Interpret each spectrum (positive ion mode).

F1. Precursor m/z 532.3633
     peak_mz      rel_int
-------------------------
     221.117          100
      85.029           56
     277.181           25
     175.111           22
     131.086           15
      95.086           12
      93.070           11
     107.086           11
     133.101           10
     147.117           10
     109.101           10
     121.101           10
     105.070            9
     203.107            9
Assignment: Ion formula probably C31H50NO6+. Estimated probability 0.84. RT 10.7 min.
Annotated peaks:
- 85.029 = C4H5O2+
- 93.070 = C7H9+
- 95.086 = C7H11+
- 105.070 = C8H9+
- 107.086 = C8H11+
- 109.101 = C8H13+
- 121.101 = C9H13+
- 131.086 = C10H11+
- 147.117 = C11H15+
- 175.111 = C12H15O+
- 203.107 = C13H15O2+
- 221.117 = C13H17O3+

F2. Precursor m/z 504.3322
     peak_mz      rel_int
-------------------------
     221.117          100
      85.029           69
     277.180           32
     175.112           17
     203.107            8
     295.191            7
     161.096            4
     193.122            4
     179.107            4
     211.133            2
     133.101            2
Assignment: The ion is C29H46NO6+. Estimated probability 0.93. RT 10.7 min.
Annotated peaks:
- 85.029 = C4H5O2+
- 161.096 = C11H13O+
- 175.112 = C12H15O+
- 179.107 = C11H15O2+
- 193.122 = C12H17O2+
- 203.107 = C13H15O2+
- 221.117 = C13H17O3+
- 277.180 = C17H25O3+
- 295.191 = C17H27O4+

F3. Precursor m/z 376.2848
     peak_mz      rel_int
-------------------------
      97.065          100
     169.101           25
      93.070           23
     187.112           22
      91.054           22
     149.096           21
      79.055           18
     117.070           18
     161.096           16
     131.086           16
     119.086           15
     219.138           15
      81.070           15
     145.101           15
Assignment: The ion is C23H38NO3+. Estimated probability 0.99. RT 10.7 min.
Annotated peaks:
- 79.055 = C6H7+
- 81.070 = C6H9+
- 91.054 = C7H7+
- 93.070 = C7H9+
- 97.065 = C6H9O+
- 117.070 = C9H9+
- 119.086 = C9H11+
- 131.086 = C10H11+
- 145.101 = C11H13+
- 149.096 = C10H13O+
- 161.096 = C11H13O+
- 169.101 = C13H13+
- 187.112 = C13H15O+ loss of C10H23NO2
- 219.138 = C14H19O2+ loss of C9H19NO

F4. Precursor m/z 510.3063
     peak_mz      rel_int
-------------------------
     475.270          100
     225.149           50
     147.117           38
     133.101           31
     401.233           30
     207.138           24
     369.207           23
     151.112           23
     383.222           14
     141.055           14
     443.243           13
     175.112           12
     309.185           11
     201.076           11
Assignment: Likely formula C27H40O8 ([M+NH4]+, ion C27H44NO8+). Estimated probability 0.99. RT 10.7 min.
Annotated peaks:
- 141.055 = C7H9O3+
- 147.117 = C11H15+
- 151.112 = C10H15O+
- 175.112 = C12H15O+
- 201.076 = C9H13O5+
- 207.138 = C13H19O2+
- 225.149 = C13H21O3+
- 383.222 = C24H31O4+ loss of C3H13NO4
- 401.233 = C24H33O5+ loss of C3H11NO3
- 443.243 = C26H35O6+ loss of CH9NO2
- 475.270 = C27H39O7+ loss of H2O + NH3

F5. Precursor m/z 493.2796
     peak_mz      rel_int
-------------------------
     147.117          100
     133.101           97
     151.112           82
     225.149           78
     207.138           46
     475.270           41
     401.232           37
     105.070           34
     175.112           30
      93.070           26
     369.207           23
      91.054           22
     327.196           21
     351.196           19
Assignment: The ion is C27H41O8+. Estimated probability 0.99. RT 10.7 min.
Annotated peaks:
- 91.054 = C7H7+
- 93.070 = C7H9+
- 105.070 = C8H9+
- 147.117 = C11H15+
- 151.112 = C10H15O+
- 175.112 = C12H15O+
- 207.138 = C13H19O2+
- 225.149 = C13H21O3+
- 327.196 = C21H27O3+ loss of C6H14O5
- 401.232 = C24H33O5+ loss of C3H8O3
- 475.270 = C27H39O7+ loss of H2O

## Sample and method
Source given for the study: Ocean Environmental Samples
MS platform: Q Exactive
Study design: Ocean environmental samples from a CCE P2107 cruise were analysed by LC-MS on a Q Exactive, with domoic acid and related toxin standards.
This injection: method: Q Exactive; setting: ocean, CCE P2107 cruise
Data set: 220420 CCEP2107JA EnvMetabOrbi
